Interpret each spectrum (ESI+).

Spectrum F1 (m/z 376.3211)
67.055 (8, C5H7+), 81.071 (31, C6H9+), 83.086 (13, C6H11+), 93.070 (8, C7H9+), 95.086 (35, C7H11+), 107.086 (14, C8H11+), 109.102 (32, C8H13+), 121.102 (24, C9H13+), 123.117 (12, C9H15+), 133.101 (6, C10H13+), 135.117 (42, C10H15+), 137.133 (6, C10H17+), 147.117 (5, C11H15+), 149.133 (41, C11H17+), 151.112 (6, C10H15O+), 161.133 (5, C12H17+), 163.148 (27, C12H19+), 167.107 (5, C10H15O2+), 175.148 (5, C13H19+), 177.128 (7, C12H17O+), 177.164 (14, C13H21+), 181.122 (9, C11H17O2+), 189.164 (9, C14H21+), 195.138 (21, C12H19O2+), 203.180 (12, C15H23+), 205.159 (5, C14H21O+), 209.154 (9, C13H21O2+), 217.196 (8, C16H25+), 235.169 (7, C15H23O2+), 249.185 (14, C16H25O2+), 263.201 (10, C17H27O2+), 277.216 (5), 323.274 (7, C24H35+ (2 H2O + NH3 lost)), 341.285 (7, C24H37O+ (H2O + NH3 lost)), 359.295 (68, C24H39O2+ (NH3 lost)), 376.322 (100, C24H42NO2+ (precursor))
Interpretation: Composition C24H42NO2+; not identified further. Likely class: Steroids and steroid derivatives. Retention time: 257 s.

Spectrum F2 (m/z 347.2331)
81.070 (1, C6H9+), 123.056 (1, C6H7N2O+), 130.065 (5, C9H8N+), 136.064 (2, C7H8N2O+•), 145.052 (1), 146.060 (2, C9H8NO+), 147.056 (1, C8H7N2O+), 149.071 (10, C8H9N2O+), 150.056 (1, C8H8NO2+), 156.175 (1, C10H22N+), 158.060 (2, C10H8NO+), 159.068 (2, C10H9NO+•), 161.071 (2, C9H9N2O+), 172.076 (1, C11H10NO+), 174.056 (3, C10H8NO2+), 175.087 (7, C10H11N2O+), 180.101 (1), 186.091 (1, C12H12NO+), 192.066 (8, C10H10NO3+), 208.083 (1), 209.092 (2, C10H13N2O3+), 217.073 (1), 218.081 (13, C12H12NO3+), 221.092 (13, C11H13N2O3+), 230.191 (1, C16H24N+), 244.206 (2, C17H26N+), 270.186 (3, C18H24NO+ (C2H7NO2 lost)), 284.201 (1, C19H26NO+ (CH5NO2 lost)), 286.216 (1), 287.212 (7, C18H27N2O+ (C2H4O2 lost)), 302.210 (1), 304.227 (1, C19H30NO2+ (HNCO lost)), 312.195 (1), 329.223 (2, C20H29N2O2+ (H2O lost)), 330.207 (6, C20H28NO3+ (NH3 lost)), 347.233 (100, C20H31N2O3+ (precursor))
Interpretation: Likely formula C20H30N2O3 ([M+H]+, ion C20H31N2O3+). Retention time: 257 s.

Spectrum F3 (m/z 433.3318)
67.055 (13, C5H7+), 81.071 (32, C6H9+), 93.070 (11, C7H9+), 95.086 (42, C7H11+), 97.065 (6), 105.070 (8, C8H9+), 107.086 (16, C8H11+), 109.102 (29, C8H13+), 119.086 (10, C9H11+), 121.066 (6), 121.101 (13, C9H13+), 123.080 (8), 123.117 (11, C9H15+), 131.086 (7, C10H11+), 133.101 (17, C10H13+), 135.117 (13, C10H15+), 145.102 (7, C11H13+), 147.117 (17, C11H15+), 149.132 (7, C11H17+), 157.101 (10, C12H13+), 159.117 (12, C12H15+), 161.133 (13, C12H17+), 163.113 (10, C11H15O+), 163.148 (5, C12H19+), 173.132 (10, C13H17+), 175.112 (41), 177.128 (14, C12H17O+), 189.128 (10, C13H17O+), 199.149 (6), 221.190 (7, C15H25O+), 251.180 (7), 309.162 (9), 379.300 (16, C27H39O+ (3 H2O lost)), 397.311 (34, C27H41O2+ (2 H2O lost)), 415.321 (100, C27H43O3+ (H2O lost)), 433.331 (89, C27H45O4+ (precursor))
Interpretation: Level 3: related to the [M+H-H2O]+ ion of Deoxycholic acid, CC(CCC(=O)O)C1CCC2C3CCC4CC(O)CCC4(C)C3CC(O)C12C, with +C3H6O (+58.0419 Da). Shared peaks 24, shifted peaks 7. That gives C27H45O4+. The scaffold is a hypothesis. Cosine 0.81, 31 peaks. Retention time: 258 s.

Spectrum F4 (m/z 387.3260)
67.055 (14, C5H7+), 79.055 (13), 81.071 (31, C6H9+), 83.086 (12, C6H11+), 93.070 (18, C7H9+), 95.086 (46, C7H11+), 105.070 (14, C8H9+), 107.086 (33, C8H11+), 109.102 (35, C8H13+), 111.081 (14, C7H11O+), 119.086 (14, C9H11+), 121.102 (27, C9H13+), 123.117 (12, C9H15+), 129.092 (21, C7H13O2+), 133.101 (22, C10H13+), 135.117 (34, C10H15+), 145.101 (14, C11H13+), 147.117 (28, C11H15+), 149.133 (23, C11H17+), 159.117 (18, C12H15+), 161.133 (27, C12H17+), 163.148 (15, C12H19+), 173.133 (16, C13H17+), 175.148 (20, C13H19+), 187.149 (16, C14H19+), 189.164 (21, C14H21+), 201.165 (18, C15H21+), 203.180 (15, C15H23+), 215.180 (32, C16H23+), 229.195 (13), 243.212 (19), 255.211 (15, C19H27+), 351.305 (24), 369.243 (12), 369.316 (29, C26H41O+ (H2O lost)), 387.327 (100, C26H43O2+ (precursor))
Interpretation: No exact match. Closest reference: 24(S)-hydroxycholesterol, CC(C)C(O)CCC(C)C1CCC2C3CC=C4CC(O)CCC4(C)C3CCC12C ([M+H-H2O]+ 385.3465), shifted by +1.9793 (+O -CH2). 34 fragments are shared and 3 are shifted. That gives C26H43O2+. The formula is firmer than the structure. Retention time: 260 s.

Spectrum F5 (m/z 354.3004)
55.055 (4), 56.050 (5, C3H6N+), 60.045 (5, C2H6NO+), 67.055 (20, C5H7+), 69.071 (5, C5H9+), 74.061 (2), 79.055 (5, C6H7+), 81.071 (23, C6H9+), 83.050 (19, C5H7O+), 83.086 (5, C6H11+), 93.070 (8, C7H9+), 95.086 (21, C7H11+), 97.102 (3), 100.076 (5, C5H10NO+), 107.086 (6, C8H11+), 109.102 (5, C8H13+), 121.102 (14, C9H13+), 123.117 (6, C9H15+), 124.112 (3), 135.117 (13, C10H15+), 137.133 (5, C10H17+), 140.144 (5, C9H18N+), 149.133 (5, C11H17+), 219.211 (3), 236.238 (100, C16H30N+), 278.248 (10, C18H32NO+ (C3H8O2 lost)), 336.290 (44, C21H38NO2+ (H2O lost)), 354.303 (2, C21H40NO3+ (precursor))
Interpretation: Likely formula C21H39NO3 ([M+H]+, ion C21H40NO3+). Retention time: 261 s.

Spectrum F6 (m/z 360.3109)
55.055 (2), 67.055 (5, C5H7+), 69.071 (6, C5H9+), 81.071 (8, C6H9+), 83.086 (5, C6H11+), 95.086 (8, C7H11+), 97.102 (5, C7H13+), 104.035 (3), 109.102 (5, C8H13+), 123.117 (3), 135.117 (2), 266.285 (91, C18H36N+ (C2H6O4 lost)), 296.295 (11, C19H38NO+ (CH2O2 + H2O lost)), 342.301 (100, C20H40NO3+ (H2O lost)), 360.312 (5, C20H42NO4+ (precursor))
Interpretation: Likely formula C20H41NO4 ([M+H]+, ion C20H42NO4+). Retention time: 262 s.

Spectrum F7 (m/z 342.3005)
55.055 (5, C4H7+), 67.055 (6, C5H7+), 69.071 (13, C5H9+), 81.070 (12, C6H9+), 83.086 (11, C6H11+), 86.907 (5), 95.086 (13, C7H11+), 97.101 (6, C7H13+), 107.986 (5), 109.102 (9, C8H13+), 166.839 (5), 186.809 (5), 203.900 (5), 218.020 (6), 218.866 (5), 218.891 (5), 266.285 (100, C18H36N+ (C2H4O3 lost)), 296.295 (13, C19H38NO+ (CH2O2 lost)), 324.290 (9, C20H38NO2+ (H2O lost)), 342.300 (80, C20H40NO3+ (precursor))
Interpretation: Composition C20H40NO3+; not identified further. Retention time: 262 s.

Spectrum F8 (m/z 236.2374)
55.055 (9, C4H7+), 56.050 (13, C3H6N+), 57.071 (2, C4H9+), 67.055 (44, C5H7+), 69.071 (14, C5H9+), 70.066 (4, C4H8N+), 79.055 (12, C6H7+), 81.071 (43, C6H9+), 82.066 (2, C5H8N+), 83.086 (7, C6H11+), 84.081 (5, C5H10N+), 91.055 (2), 93.070 (21, C7H9+), 95.086 (43, C7H11+), 96.081 (3, C6H10N+), 97.102 (5, C7H13+), 98.097 (3, C6H12N+), 100.113 (2), 107.086 (11, C8H11+), 109.102 (9, C8H13+), 110.097 (3, C7H12N+), 112.112 (2, C7H14N+), 114.128 (1), 121.102 (20, C9H13+), 123.117 (6, C9H15+), 124.112 (6, C8H14N+), 126.128 (2, C8H16N+), 135.117 (19, C10H15+), 137.133 (5, C10H17+ (C6H13N lost)), 138.128 (1, C9H16N+ (C7H14 lost)), 140.144 (6), 149.133 (7, C11H17+ (C5H13N lost)), 154.159 (2), 163.148 (2, C12H19+ (C4H11N lost)), 219.211 (3, C16H27+ (NH3 lost)), 236.238 (100, C16H30N+ (precursor))
Interpretation: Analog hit: FA 16:1 | [M+H-H2O]+ | delta -0.9840 | +HN -O. (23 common, 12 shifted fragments) That gives C16H30N+. Suggests O replaced by NH (such as acid to amide). The link is tentative. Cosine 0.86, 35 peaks. Co-elutes with F5, which gives this ion as a fragment: possibly formed in the source. Retention time: 263 s.

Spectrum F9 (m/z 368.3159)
67.055 (4, C5H7+), 69.070 (2), 70.066 (3), 74.061 (26, C3H8NO+), 81.071 (5, C6H9+), 93.070 (2), 95.086 (5, C7H11+), 135.117 (2), 250.253 (100, C17H32N+), 292.264 (3), 350.306 (72, C22H40NO2+ (H2O lost)), 368.316 (27, C22H42NO3+ (precursor))
Interpretation: Composition C22H42NO3+; not identified further. Retention time: 266 s.

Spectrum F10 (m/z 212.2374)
55.055 (10, C4H7+), 57.071 (6, C4H9+), 67.055 (1, C5H7+), 69.071 (19, C5H9+), 71.086 (4, C5H11+), 83.086 (15, C6H11+), 97.102 (10, C7H13+), 111.117 (2, C8H15+), 152.007 (1), 212.238 (100, C14H30N+ (precursor))
Interpretation: Composition C14H30N+; not identified further. Retention time: 266 s.

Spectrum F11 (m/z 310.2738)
50.004 (1), 58.066 (4, C3H8N+), 60.045 (36, C2H6NO+), 67.055 (3, C5H7+), 81.071 (3, C6H9+), 83.050 (33, C5H7O+), 83.087 (2, C6H11+), 95.086 (5, C7H11+), 100.076 (8, C5H10NO+), 107.086 (3, C8H11+), 131.880 (2), 143.148 (2), 210.222 (12, C14H28N+), 211.094 (2), 224.237 (2), 224.941 (2), 234.223 (2, C16H28N+ (C3H8O2 lost)), 250.254 (2, C17H32N+ (C2H4O2 lost)), 252.233 (42, C16H30NO+ (C3H6O lost)), 310.275 (100, C19H36NO2+ (precursor))
Interpretation: Composition C19H36NO2+; not identified further. Retention time: 267 s.

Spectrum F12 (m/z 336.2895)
55.055 (6, C4H7+), 58.066 (4, C3H8N+), 60.045 (34, C2H6NO+), 67.055 (6, C5H7+), 69.071 (3, C5H9+), 74.061 (6, C3H8NO+), 81.071 (12, C6H9+), 83.050 (38, C5H7O+), 85.065 (4, C5H9O+), 93.071 (5, C7H9+), 95.086 (8, C7H11+), 100.076 (9, C5H10NO+), 107.086 (4, C8H11+), 119.085 (4, C9H11+), 121.102 (5, C9H13+), 135.117 (4, C10H15+), 231.012 (4), 236.237 (6), 278.248 (27, C18H32NO+ (C3H6O lost)), 336.291 (100, C21H38NO2+ (precursor))
Interpretation: Composition C21H38NO2+; not identified further. Retention time: 270 s.

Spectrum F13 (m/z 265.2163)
55.055 (5, C4H7+), 67.055 (39, C5H7+), 69.071 (13, C5H9+), 71.050 (15, C4H7O+), 79.055 (18, C6H7+), 81.034 (4, C5H5O+), 81.071 (65, C6H9+), 83.051 (4), 83.086 (17, C6H11+), 87.044 (5, C4H7O2+), 91.055 (15, C7H7+), 93.070 (25, C7H9+), 95.086 (56, C7H11+), 97.065 (6, C6H9O+), 97.102 (6, C7H13+), 99.044 (5, C5H7O2+), 105.070 (16, C8H9+), 107.086 (19, C8H11+), 109.102 (28, C8H13+), 119.086 (12, C9H11+), 121.102 (30, C9H13+), 123.117 (15, C9H15+), 131.086 (11, C10H11+), 133.102 (18, C10H13+), 135.117 (14, C10H15+), 145.102 (7, C11H13+), 147.117 (17, C11H15+), 159.116 (7), 173.134 (4), 191.180 (5, C14H23+ (C3H6O2 lost)), 206.110 (6), 217.977 (6), 229.196 (5, C17H25+ (2 H2O lost)), 247.206 (27, C17H27O+ (H2O lost)), 265.217 (100, C17H29O2+ (precursor))
Interpretation: Composition C17H29O2+; not identified further. Likely class: Fatty Acyls. Retention time: 271 s.

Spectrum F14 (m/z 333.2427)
55.055 (7, C4H7+), 57.070 (7, C4H9+), 65.882 (5), 67.055 (20, C5H7+), 71.050 (6, C4H7O+), 71.086 (100, C5H11+), 79.055 (10, C6H7+), 81.034 (31, C5H5O+), 81.071 (22, C6H9+), 83.086 (12, C6H11+), 91.055 (7, C7H7+), 93.070 (12, C7H9+), 95.050 (14, C6H7O+), 95.086 (19, C7H11+), 99.081 (89, C6H11O+), 105.071 (11, C8H9+), 107.050 (13, C7H7O+), 109.102 (22, C8H13+), 111.081 (8, C7H11O+), 117.070 (9, C9H9+), 121.065 (9, C8H9O+), 121.102 (9, C9H13+), 123.045 (26, C7H7O2+), 123.117 (17, C9H15+), 131.086 (9, C10H11+), 141.126 (7), 145.102 (6, C11H13+), 147.082 (7, C10H11O+), 149.096 (15, C10H13O+), 151.112 (11, C10H15O+), 159.117 (8, C12H15+), 187.131 (8), 219.139 (19, C14H19O2+), 315.233 (18, C21H31O2+ (H2O lost)), 333.243 (58, C21H33O3+ (precursor))
Interpretation: Composition C21H33O3+; not identified further. Retention time: 272 s.

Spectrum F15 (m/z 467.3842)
81.070 (4), 84.081 (75, C5H10N+), 93.071 (3), 121.101 (3), 126.092 (12, C7H12NO+), 128.071 (14, C6H10NO2+), 128.108 (11, C7H14NO+), 130.086 (69, C6H12NO2+), 135.117 (4), 144.102 (4), 147.113 (8, C6H15N2O2+), 172.097 (26, C8H14NO3+), 189.124 (100, C8H17N2O3+), 399.346 (4), 467.386 (20, C27H51N2O4+ (precursor))
Interpretation: Likely formula C27H50N2O4 ([M+H]+, ion C27H51N2O4+). Likely class: Carboxylic acids and derivatives. Retention time: 276 s.

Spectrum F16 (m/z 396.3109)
55.055 (2), 56.050 (3), 67.055 (15, C5H7+), 69.071 (4), 79.055 (3), 81.070 (18, C6H9+), 83.086 (3), 93.070 (5, C7H9+), 95.086 (17, C7H11+), 97.102 (2), 107.086 (5, C8H11+), 109.102 (5, C8H13+), 121.101 (12, C9H13+), 123.117 (5, C9H15+), 124.112 (3), 135.117 (11, C10H15+), 137.133 (4), 140.143 (5, C9H18N+), 149.133 (4, C11H17+), 219.211 (3), 236.237 (100, C16H30N+), 378.301 (2)
Interpretation: Composition C23H42NO4+; not identified further. Likely class: Fatty Acyls. Retention time: 278 s.

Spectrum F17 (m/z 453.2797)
67.055 (5, C5H7+), 79.942 (5), 81.071 (6, C6H9+), 95.086 (14, C7H11+), 100.923 (4), 105.070 (10, C8H9+), 107.086 (9, C8H11+), 109.101 (9, C8H13+), 119.086 (8, C9H11+), 121.102 (7, C9H13+), 123.117 (6, C9H15+), 133.101 (8, C10H13+), 135.117 (11, C10H15+), 145.101 (6, C11H13+), 147.117 (5, C11H15+), 148.098 (6), 149.133 (5, C11H17+), 159.117 (8, C12H15+), 173.132 (7, C13H17+), 175.149 (9, C13H19+), 179.072 (7), 187.149 (8, C14H19+), 189.165 (20, C14H21+), 201.164 (10, C15H21+), 203.180 (9, C15H23+), 213.162 (7), 235.171 (5), 351.252 (6, C19H36NaO4+), 393.260 (19), 407.330 (11), 453.283 (100, C23H42NaO7+ (precursor))
Interpretation: Likely formula C23H42O7 ([M+Na]+, ion C23H42NaO7+). Retention time: 280 s.

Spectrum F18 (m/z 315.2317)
67.055 (21, C5H7+), 69.071 (8, C5H9+), 71.086 (39, C5H11+), 79.055 (8, C6H7+), 81.034 (23, C5H5O+), 81.071 (19, C6H9+), 83.086 (14, C6H11+), 91.055 (17, C7H7+), 93.070 (7, C7H9+), 95.050 (17, C6H7O+), 95.086 (17, C7H11+), 99.081 (27, C6H11O+), 105.070 (11, C8H9+), 107.050 (15, C7H7O+), 107.086 (9, C8H11+), 109.102 (15, C8H13+), 119.086 (9, C9H11+), 121.065 (13, C8H9O+), 121.102 (17, C9H13+), 129.070 (7, C10H9+), 131.086 (16, C10H11+), 133.102 (12, C10H13+), 135.117 (10, C10H15+), 145.102 (12, C11H13+), 147.081 (8, C10H11O+), 147.116 (10, C11H15+), 151.112 (17, C10H15O+), 161.133 (15, C12H17+), 165.128 (7, C11H17O+), 171.080 (7), 177.127 (8, C12H17O+), 185.132 (7), 201.128 (25, C14H17O+), 217.159 (12, C15H21O+ (C6H10O lost)), 297.223 (11, C21H29O+ (H2O lost)), 315.233 (100, C21H31O2+ (precursor))
Interpretation: Composition C21H31O2+; not identified further. Retention time: 281 s.

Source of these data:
Organism: Homo sapiens
Mass spectrometer: Q Exactive
Extract: methanol-water (1:1)
Time: visit T1
Treatment: anti-inflammatory diet
Clinical group: rheumatoid arthritis
Method: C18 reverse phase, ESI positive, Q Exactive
Material: feces
Study: Pilot Anti-inflammatory Diet in Rheumatoid Arthritis Patients with Active Disease
